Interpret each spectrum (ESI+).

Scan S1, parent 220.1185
[60.0449,89] C2H6NO+
[70.0655,22] C4H8N+
[72.0810,16] C4H10N+
[84.0809,27] C5H10N+
[86.0965,59] C5H12N+
[90.0550,100] C3H8NO2+
[107.0492,31] C7H7O+
[111.0440,26] C6H7O2+
[114.0662,29]
[116.0343,16] C4H6NO3+
[130.0499,17] C5H8NO3+
[132.1019,69] C6H14NO2+
[133.0652,16]
[142.1227,29] C8H16NO+
[160.1333,36]
[173.1285,46]
[184.0966,25] C9H14NO3+
[185.0815,20] C9H13O4+
[202.1081,42] C9H16NO4+
[202.1439,21]
[204.0266,19]
[220.1153,31] C9H18NO5+ (precursor)
Result: C9H18NO5+; most likely C9H17NO5 as [M+H]+. No structure assigned. Estimated probability 0.94. Retention 0.7 min.
Ranked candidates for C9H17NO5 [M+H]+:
  pantothenic acid, CC(C)(CO)C(O)C(=O)NCCC(=O)O, p=16%
  CCCC(O)CC(=O)NC(CO)C(=O)O (in silico), p=5%
  2-(2,3-dihydroxypropanoylamino)-3-methylpentanoic acid, CCC(C)C(NC(=O)C(O)CO)C(=O)O, p=3%
  none of these, p=76%

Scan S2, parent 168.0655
[69.0702,97] C5H9+
[70.0654,11] C4H8N+
[70.0735,6]
[84.0809,3]
[84.9598,40]
[95.0491,7] C6H7O+
[97.0648,7] C6H9O+
[102.9702,10]
[112.0756,19] C6H10NO+
[116.9660,3]
[120.9805,3]
[121.0646,2]
[122.0599,4] C7H8NO+
[123.0440,33] C7H7O2+
[140.0345,5] C6H6NO3+
[140.0706,100] C7H10NO2+
[141.0550,5] C7H9O3+
[141.0740,9]
[143.9967,2]
[150.0551,7] C8H8NO2+
[152.0704,3]
[168.0655,25] C8H10NO3+ (precursor)
Result: Composition C8H10NO3+; not identified further. Estimated probability 0.99. Retention 0.7 min.

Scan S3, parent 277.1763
[60.0448,6] C2H6NO+
[70.0654,12] C4H8N+
[72.0811,23] C4H10N+
[82.0652,7] C5H8N+
[84.0808,15] C5H10N+
[86.0965,20] C5H12N+
[100.0757,78] C5H10NO+
[118.0862,100] C5H12NO2+
[119.0902,7]
[126.0214,6]
[130.0860,6] C6H12NO2+
[132.1020,12] C6H14NO2+
[136.0759,9] C8H10NO+
[144.0810,8] C10H10N+
[145.0604,6] C5H9N2O3+
[186.1130,6] C9H16NO3+
[189.1230,6] C8H17N2O3+
[190.1228,22]
[214.1073,14] C10H16NO4+
[259.1650,8] C12H23N2O4+
[261.1971,6]
[277.1780,31] C12H25N2O5+ (precursor)
Result: C12H25N2O5+; most likely C12H24N2O5 as [M+H]+. No structure assigned. Likely class: Carboxylic acids and derivatives. Estimated probability 0.96. Retention 0.8 min.

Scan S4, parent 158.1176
[55.9349,12]
[70.0654,24] C4H8N+
[71.0494,20] C4H7O+
[72.0810,11] C4H10N+
[86.0601,48] C4H8NO+
[87.0679,41]
[88.0757,12] C4H10NO+
[96.0807,6] C6H10N+
[97.0076,9]
[98.0964,90] C6H12N+
[99.0440,6] C5H7O2+
[99.0997,7]
[106.9919,11]
[112.0756,31] C6H10NO+
[122.0963,6] C8H12N+
[125.0024,25]
[128.9506,14]
[135.9453,7]
[140.1069,41] C8H14NO+
[146.9612,9]
[153.9558,5]
[158.1176,100] C8H16NO2+ (precursor)
Result: C8H16NO2+; most likely C8H15NO2 as [M+H]+. No structure assigned. Estimated probability 0.76. Retention 0.8 min.

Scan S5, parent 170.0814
[72.0447,30] C3H6NO+
[79.0544,10] C6H7+
[81.0699,10] C6H9+
[83.0857,8] C6H11+
[84.0808,9] C5H10N+
[88.9526,10]
[89.0710,42]
[93.0699,7] C7H9+
[96.0807,11] C6H10N+
[97.0648,37] C6H9O+
[109.0647,13] C7H9O+
[110.0600,69] C6H8NO+
[111.0441,29] C6H7O2+
[123.0440,65] C7H7O2+
[124.0473,7]
[124.0757,83] C7H10NO+
[125.0597,43] C7H9O2+
[125.0787,8]
[134.0595,7] C8H8NO+
[152.0706,63] C8H10NO2+
[153.0548,13] C8H9O3+
[170.0811,100] C8H12NO3+ (precursor)
Result: Composition C8H12NO3+; not identified further. Estimated probability 0.99. Retention 0.9 min.

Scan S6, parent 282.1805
[70.0654,25] C4H8N+
[72.0810,9] C4H10N+
[83.0604,14] C4H7N2+
[84.0809,43] C5H10N+
[86.0966,18] C5H12N+
[87.0441,19] C4H7O2+
[110.0713,39] C5H8N3+
[112.0755,9]
[114.0661,10] C4H8N3O+
[123.0440,11] C7H7O2+
[128.0704,10] C6H10NO2+
[130.0863,26] C6H12NO2+
[136.0868,17] C7H10N3+
[154.0856,17] C8H12NO2+
[156.0771,17] C6H10N3O2+
[183.1133,18] C9H15N2O2+
[195.1129,10] C10H15N2O2+
[236.1759,33] C13H22N3O+
[237.1231,10] C12H17N2O3+
[264.0861,21]
[265.1169,14]
[282.1809,100] C14H24N3O3+ (precursor)
Result: C14H24N3O3+; most likely C14H23N3O3 as [M+H]+. No structure assigned. Likely class: Carboxylic acids and derivatives. Estimated probability 0.84. Retention 0.9 min.
Ranked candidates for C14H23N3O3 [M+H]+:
  His-C8:0, CCCCCCCC(=O)NC(Cc1ncc[nH]1)C(=O)O, p=15%
  3-(1H-imidazol-5-yl)-2-(octanoylamino)propanoic acid, CCCCCCCC(=O)NC(Cc1cnc[nH]1)C(=O)O, p=5%
  none of these, p=80%

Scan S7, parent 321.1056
[70.0655,5] C4H8N+
[72.0810,2]
[81.0337,2]
[84.0809,7] C5H10N+
[86.0965,3] C5H12N+
[99.0803,2]
[110.0714,2]
[114.0659,1]
[116.0707,3] C5H10NO2+
[120.0806,1]
[130.0863,2]
[136.0756,1]
[138.0549,2]
[243.0737,2]
[244.0578,2]
[261.0843,56] C11H14N2NaO4+
[262.0885,7]
[303.0941,2]
[303.1320,2]
[304.0798,2]
[304.1905,2]
[321.1057,100] C13H18N2NaO6+ (precursor)
Result: Composition C13H18N2NaO6+; not identified further. Another ion of the same compound would help confirm this. Estimated probability 0.91. Retention 0.9 min.

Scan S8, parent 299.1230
[70.0654,11] C4H8N+
[84.0809,15] C5H10N+
[86.0965,10] C5H12N+
[87.0441,17] C4H7O2+
[116.0706,13] C5H10NO2+
[148.0756,8] C9H10NO+
[160.0757,10] C10H10NO+
[176.0703,7] C10H10NO2+
[178.0862,32] C10H12NO2+
[194.0811,56] C10H12NO3+
[196.0971,9] C10H14NO3+
[203.0813,7] C11H11N2O2+
[204.0657,11] C11H10NO3+
[221.0921,41] C11H13N2O3+
[222.0762,100] C11H12NO4+
[223.0795,13]
[236.0916,24] C12H14NO4+
[239.1024,35] C11H15N2O4+
[246.0758,46] C13H12NO4+
[263.1025,7] C13H15N2O4+
[264.0862,85] C13H14NO5+
[265.0901,14]
Result: Best ion formula, uncertain: C13H19N2O6+. Estimated probability 0.74. Retention 1.0 min.
Ranked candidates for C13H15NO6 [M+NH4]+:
  O=C(O)CCc1cc(O)c2n(c1=O)C(C(=O)O)CCC2, p=16%
  none of these, p=84%

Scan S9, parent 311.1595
[60.0448,3] C2H6NO+
[70.0654,19] C4H8N+
[72.0810,3] C4H10N+
[84.0809,33] C5H10N+
[85.0649,3] C5H9O+
[86.0965,9] C5H12N+
[110.0715,3]
[116.0705,5] C5H10NO2+
[120.0811,4] C8H10N+
[126.0911,5] C7H12NO+
[128.1070,3] C7H14NO+
[130.0862,14] C6H12NO2+
[136.0756,3] C8H10NO+
[140.0705,23] C7H10NO2+
[154.0862,4] C8H12NO2+
[169.1337,4] C9H17N2O+
[179.1294,5] C11H17NO+•
[213.1232,6] C10H17N2O3+
[242.1613,3]
[255.1341,3] C12H19N2O4+
[269.1490,6] C13H21N2O4+
[311.1596,100] C15H23N2O5+ (precursor)
Result: Best ion formula, uncertain: C15H23N2O5+. Estimated probability 0.72. Retention 1.0 min.

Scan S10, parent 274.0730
[69.0702,6] C5H9+
[70.0654,19] C4H8N+
[72.0811,17] C4H10N+
[84.0809,21] C5H10N+
[86.0965,33] C5H12N+
[102.0549,6] C4H8NO2+
[110.0601,13] C6H8NO+
[114.0912,10] C6H12NO+
[115.0866,12]
[116.0706,22] C5H10NO2+
[121.0647,100] C8H9O+
[122.0676,9]
[126.0219,36] C2H8NO3S+
[130.0865,8] C6H12NO2+
[130.1223,13]
[132.1017,11]
[143.0813,9]
[149.0596,34] C9H9O2+
[158.1171,14] C8H16NO2+
[232.9271,7]
[233.0595,9]
[257.1493,13]
Result: C11H16NO5S+; most likely C11H15NO5S as [M+H]+. No structure assigned. Estimated probability 0.95. Retention 1.0 min.
Ranked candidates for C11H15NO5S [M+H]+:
  O=C(CCc1cccc(O)c1)NCCS(=O)(=O)O (in silico), p=19%
  none of these, p=81%

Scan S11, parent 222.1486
[55.0548,16] C4H7+
[58.0656,28] C3H8N+
[70.0656,9] C4H8N+
[83.0493,8] C5H7O+
[84.0809,17] C5H10N+
[87.0440,7] C4H7O2+
[91.0542,11] C7H7+
[99.0439,10] C5H7O2+
[101.0597,30] C5H9O2+
[119.0491,29] C8H7O+
[120.0807,85] C8H10N+
[122.0964,58] C8H12N+
[123.0911,9]
[134.0599,14] C8H8NO+
[135.0440,9] C8H7O2+
[137.1067,8]
[163.0388,10]
[166.0862,55] C9H12NO2+
[176.0703,9]
[177.1024,21]
[178.1227,26] C11H16NO+
[222.1483,100] C13H20NO2+ (precursor)
Result: Composition C13H20NO2+; not identified further. Estimated probability 0.98. Retention 1.0 min.

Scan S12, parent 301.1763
[70.0654,54] C4H8N+
[72.0810,29] C4H10N+
[84.0445,12] C4H6NO+
[84.0808,58] C5H10N+
[86.0600,14] C4H8NO+
[86.0965,79] C5H12N+
[114.0661,32]
[116.0706,91] C5H10NO2+
[123.0439,14] C7H7O2+
[128.0703,11] C6H10NO2+
[129.1024,19] C6H13N2O+
[136.0617,11]
[142.0863,100] C7H12NO2+
[158.1178,16] C8H16NO2+
[159.1128,24] C7H15N2O2+
[184.0426,27]
[185.1644,12] C10H21N2O+
[187.1078,12] C8H15N2O3+
[202.0861,37] C12H12NO2+
[241.1547,11] C12H21N2O3+
[273.0901,13]
[301.1770,59] C14H25N2O5+ (precursor)
Result: C14H25N2O5+; most likely C14H24N2O5 as [M+H]+. No structure assigned. Likely class: Carboxylic acids and derivatives. Estimated probability 0.92. Retention 1.0 min.

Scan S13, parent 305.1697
[56.0501,6] C3H6N+
[58.0655,6] C3H8N+
[70.0654,20] C4H8N+
[72.0811,21] C4H10N+
[74.0604,11] C3H8NO+
[84.0444,11] C4H6NO+
[84.0809,32] C5H10N+
[86.0601,8] C4H8NO+
[86.0966,32] C5H12N+
[100.0756,100] C5H10NO+
[102.0548,6] C4H8NO2+
[111.0441,6] C6H7O2+
[116.0706,24] C5H10NO2+
[118.0861,6] C5H12NO2+
[121.0645,6] C8H9O+
[128.0704,8] C6H10NO2+
[130.0861,7] C6H12NO2+
[132.1019,22] C6H14NO2+
[145.0971,16] C6H13N2O2+
[146.0811,77] C6H12NO3+
[173.0926,10] C7H13N2O3+
[259.1652,34] C12H23N2O4+
Result: C13H25N2O6+; most likely C13H24N2O6 as [M+H]+. No structure assigned. Likely class: Carboxylic acids and derivatives. Estimated probability 0.97. Retention 1.1 min.
Ranked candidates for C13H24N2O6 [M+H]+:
  CCC(C)C(NC(=O)C(NC(C)C(=O)O)C(C)O)C(=O)O (in silico), p=5%
  CCC(C)C(NC(=O)C(C)NC(C(=O)O)C(C)O)C(=O)O (in silico), p=5%
  none of these, p=90%

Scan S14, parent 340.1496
[60.0448,34] C2H6NO+
[70.0655,61] C4H8N+
[72.0811,19] C4H10N+
[84.0446,17] C4H6NO+
[84.0809,70] C5H10N+
[86.0965,36] C5H12N+
[102.0550,29] C4H8NO2+
[110.0712,19] C5H8N3+
[114.0663,9] C4H8N3O+
[116.0707,24] C5H10NO2+
[120.0808,84] C8H10N+
[129.0659,30] C5H9N2O2+
[130.0866,16] C6H12NO2+
[136.0757,25] C8H10NO+
[147.0762,67] C5H11N2O3+
[152.0707,21] C8H10NO2+
[166.0862,100] C9H12NO2+
[175.0717,40] C6H11N2O4+
[182.0805,13] C9H12NO3+
[242.1503,15] C11H20N3O3+
[253.1172,28] C12H17N2O4+
[294.1798,13]
Result: C15H22N3O6+; most likely C15H21N3O6 as [M+H]+. No structure assigned. Estimated probability 0.97. Retention 1.2 min.
Ranked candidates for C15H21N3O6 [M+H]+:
  Ser-Ser-Phe, NC(CO)C(=O)NC(CO)C(=O)NC(Cc1ccccc1)C(=O)O, p=47%
  none of these, p=53%

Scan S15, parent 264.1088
[70.0654,8] C4H8N+
[72.0809,4] C4H10N+
[84.0809,10] C5H10N+
[86.0965,7]
[101.0595,3] C5H9O2+
[116.0705,4] C5H10NO2+
[120.0806,5] C8H10N+
[122.0712,33] C6H8N3+
[125.0234,3] C6H5O3+
[132.0800,4] C9H10N+
[144.0480,8]
[144.0803,4]
[160.0754,7]
[162.0912,7]
[164.1070,6]
[188.0697,5]
[202.0859,13] C10H10N4O+•
[231.0753,15] C10H9N5O2+•
[246.0755,12] C11H10N4O3+•
[246.0979,20] C11H12N5O2+
[249.0847,4] C10H11N5O3+•
[264.1083,100] C11H14N5O3+ (precursor)
Result: Best ion formula, uncertain: C11H14N5O3+. Estimated probability 0.58. Retention 1.2 min.

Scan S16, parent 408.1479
[60.0448,8] C2H6NO+
[70.0653,54] C4H8N+
[72.0811,35] C4H10N+
[84.0445,9] C4H6NO+
[84.0810,51] C5H10N+
[86.0964,24] C5H12N+
[110.0712,8]
[116.0706,27] C5H10NO2+
[120.0807,9] C8H10N+
[130.0863,8] C6H12NO2+
[134.0597,17] C8H8NO+
[140.0698,7] C7H10NO2+
[150.0547,20] C8H8NO2+
[151.0388,29] C8H7O3+
[178.0502,23] C9H8NO3+
[179.0340,100] C9H7O4+
[182.0452,9] C8H8NO4+
[196.0598,17] C9H10NO4+
[220.0605,7] C11H10NO4+
[236.1395,9]
[238.0710,25]
[358.1136,19] C15H20NO9+
Result: C16H26NO11+; most likely C16H25NO11 as [M+H]+. No structure assigned. Likely class: Organooxygen compounds. Estimated probability 0.90. Retention 1.2 min.
Ranked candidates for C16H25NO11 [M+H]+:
  COC1(C(=O)O)CC(O)C(NC(C)=O)C(C(OC(C)=O)C(O)COC(C)=O)O1 (in silico), p=6%
  COC1(C(=O)O)CC(OC(C)=O)C(NC(C)=O)C(C(O)C(O)COC(C)=O)O1, p=3%
  COC(COC(C)=O)C(OC(C)=O)C1OC(O)(C(=O)O)CC(O)C1NC(C)=O (in silico), p=3%
  none of these, p=88%

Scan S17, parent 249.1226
[70.0655,16] C4H8N+
[84.0809,26] C5H10N+
[86.0966,10] C5H12N+
[123.0439,23] C7H7O2+
[137.0597,13] C8H9O2+
[144.0808,23] C10H10N+
[147.0439,14] C9H7O2+
[155.0705,13] C8H11O3+
[158.0965,45] C11H12N+
[165.0548,21] C9H9O3+
[168.0810,12] C12H10N+
[172.0757,29] C11H10NO+
[178.0860,11] C10H12NO2+
[188.0707,10] C11H10NO2+
[196.0755,9] C13H10NO+
[202.0860,100] C12H12NO2+
[203.0895,14]
[214.0861,28] C13H12NO2+
[231.1131,30] C13H15N2O2+
[232.0966,55] C13H14NO3+
[233.1005,10]
[249.1216,35] C13H17N2O3+ (precursor)
Result: Composition C13H17N2O3+; not identified further. Estimated probability 0.99. Retention 1.2 min.

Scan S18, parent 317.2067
[70.0655,23] C4H8N+
[72.0811,18] C4H10N+
[82.0653,6] C5H8N+
[84.0809,100] C5H10N+
[85.0841,5]
[86.0966,19] C5H12N+
[98.0965,17] C6H12N+
[100.0754,6] C5H10NO+
[114.0662,11]
[116.0706,21] C5H10NO2+
[128.0706,71] C6H10NO2+
[130.0863,49] C6H12NO2+
[142.0862,21] C7H12NO2+
[147.1128,7] C6H15N2O2+
[173.1283,5] C8H17N2O2+
[203.1024,33] C8H15N2O4+
[228.1593,16] C12H22NO3+
[272.1967,6]
[299.1011,11]
[299.2320,5]
[300.1332,9]
[317.2079,29] C15H29N2O5+ (precursor)
Result: C15H29N2O5+; most likely C15H28N2O5 as [M+H]+. No structure assigned. Likely class: Carboxylic acids and derivatives. Estimated probability 0.84. Retention 1.3 min.

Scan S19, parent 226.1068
[70.0655,7] C4H8N+
[71.0495,5] C4H7O+
[72.0810,7] C4H10N+
[84.0809,8] C5H10N+
[85.0649,20] C5H9O+
[86.0965,6] C5H12N+
[119.0854,5] C9H11+
[126.0549,5] C6H8NO2+
[131.0856,9] C10H11+
[145.1011,6]
[147.0802,4] C10H11O+
[149.0963,9] C10H13O+
[163.1119,5]
[167.1065,6] C10H15O2+
[179.0702,7] C10H11O3+
[180.1015,66] C10H14NO2+
[181.1056,6]
[181.1449,40]
[191.1066,15]
[209.1162,12]
[210.0760,16] C10H12NO4+
[226.1071,100] C11H16NO4+ (precursor)
Result: C11H16NO4+; most likely C11H15NO4 as [M+H]+. No structure assigned. Estimated probability 0.95. Retention 1.4 min.

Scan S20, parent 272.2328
[70.0655,22] C4H8N+
[72.0812,11] C4H10N+
[84.0810,23] C5H10N+
[86.0600,4] C4H8NO+
[86.0966,15] C5H12N+
[100.0757,94] C5H10NO+
[101.0789,4]
[103.0544,5] C8H7+
[114.0662,5] C4H8N3O+
[116.0704,5] C5H10NO2+
[123.0552,6] C6H7N2O+
[127.0866,7] C6H11N2O+
[129.1023,4] C6H13N2O+
[130.0864,5] C6H12NO2+
[131.0490,8] C9H7O+
[142.1227,29] C8H16NO+
[155.0817,6]
[156.1385,13] C9H18NO+
[157.0493,8]
[211.0871,4]
[255.2070,5] C14H27N2O2+
[272.2330,100] C14H30N3O2+ (precursor)
Result: C14H30N3O2+; most likely C14H29N3O2 as [M+H]+. No structure assigned. Estimated probability 0.87. Retention 1.4 min.

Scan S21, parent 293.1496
[70.0291,13] C3H4NO+
[70.0655,29] C4H8N+
[72.0809,13] C4H10N+
[81.0336,6] C5H5O+
[84.0810,50] C5H10N+
[86.0966,70] C5H12N+
[87.0442,8] C4H7O2+
[114.0662,6]
[116.0707,15] C5H10NO2+
[120.0808,22] C8H10N+
[130.0864,15] C6H12NO2+
[162.0764,9] C6H12NO4+
[163.0867,16] C9H11N2O+
[164.1433,14] C11H18N+
[166.0860,17] C9H12NO2+
[201.1230,24] C9H17N2O3+
[207.1127,24] C11H15N2O2+
[227.1141,8] C11H17NO4+•
[234.1113,6] C13H16NO3+
[247.1108,7]
[275.1398,8] C15H19N2O3+
[293.1496,100] C15H21N2O4+ (precursor)
Result: Best ion formula, uncertain: C15H21N2O4+. Estimated probability 0.54. Retention 1.4 min.

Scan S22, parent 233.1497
[56.0500,10] C3H6N+
[58.0656,5] C3H8N+
[67.0545,4]
[70.0655,14] C4H8N+
[74.0604,100] C3H8NO+
[81.0700,11] C6H9+
[84.0445,4] C4H6NO+
[84.0810,16] C5H10N+
[86.0966,20] C5H12N+
[102.0550,30] C4H8NO2+
[114.0663,6]
[123.1167,5] C9H15+
[129.0547,4] C6H9O3+
[132.1019,30] C6H14NO2+
[134.0963,4] C9H12N+
[146.0602,9]
[151.0755,4]
[155.0704,5] C8H11O3+
[187.1441,16] C9H19N2O2+
[188.0705,24]
[197.0813,7]
[233.1499,12] C10H21N2O4+ (precursor)
Result: C10H21N2O4+; most likely C10H20N2O4 as [M+H]+. No structure assigned. Likely class: Carboxylic acids and derivatives. Estimated probability 0.97. Retention 1.4 min.

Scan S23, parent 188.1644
[55.0548,10] C4H7+
[55.9349,3]
[59.0496,2] C3H7O+
[71.0859,3] C5H11+
[72.0810,2] C4H10N+
[83.0493,5] C5H7O+
[84.0446,3] C4H6NO+
[84.0809,4] C5H10N+
[86.0966,3] C5H12N+
[88.0218,2]
[88.1122,15] C5H14N+
[90.9476,2]
[100.0757,21] C5H10NO+
[101.0598,33] C5H9O2+
[123.9455,3]
[126.1273,3] C8H16N+
[142.1590,3] C9H20N+
[146.0599,3]
[163.9406,4]
[170.1540,6] C10H20NO+
[181.9509,2]
[188.1645,100] C10H22NO2+ (precursor)
Result: C10H22NO2+; most likely C10H21NO2 as [M+H]+. No structure assigned. Estimated probability 0.99. Retention 1.4 min.

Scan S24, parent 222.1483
[55.0548,7] C4H7+
[58.0656,24] C3H8N+
[70.0654,5] C4H8N+
[83.0492,6] C5H7O+
[84.0810,15] C5H10N+
[86.0963,5] C5H12N+
[90.9765,4]
[91.0543,7] C7H7+
[101.0597,14] C5H9O2+
[107.0491,4] C7H7O+
[108.0444,18] C6H6NO+
[119.0492,24] C8H7O+
[122.0965,42] C8H12N+
[134.0598,5] C8H8NO+
[163.0391,12]
[163.0757,11] C10H11O2+
[177.0661,4]
[178.1227,23] C11H16NO+
[194.0561,30]
[195.0603,4]
[205.0609,6]
[222.1488,100] C13H20NO2+ (precursor)
Result: Composition C13H20NO2+; not identified further. Estimated probability 0.95. Retention 1.4 min.

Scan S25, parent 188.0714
[55.9349,5]
[69.0703,6]
[79.0544,5] C6H7+
[81.0701,10]
[84.0446,6] C4H6NO+
[84.0809,17]
[86.0964,5]
[88.0216,5]
[95.0856,16]
[100.0755,6]
[105.0698,5] C8H9+
[105.9350,4]
[123.0804,35]
[124.0841,5]
[141.0909,6]
[142.0653,22] C10H8N+
[146.0603,7] C9H8NO+
[151.0755,7]
[163.9406,7]
[170.0601,100] C11H8NO+
[171.0637,12]
[188.0712,40] C11H10NO2+ (precursor)
Result: Composition C11H10NO2+; not identified further. Possibly formed in the source. Estimated probability 1.00. Retention 1.5 min.

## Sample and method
Source: Mus musculus
Acquired on: Q Exactive
Preparation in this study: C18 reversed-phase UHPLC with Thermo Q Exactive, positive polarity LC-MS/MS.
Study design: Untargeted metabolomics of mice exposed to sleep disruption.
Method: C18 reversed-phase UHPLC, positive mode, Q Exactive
Strain: C57BL/6N
Treatment: sleep disruption (group not specified)
Title: ONR MouseStudy
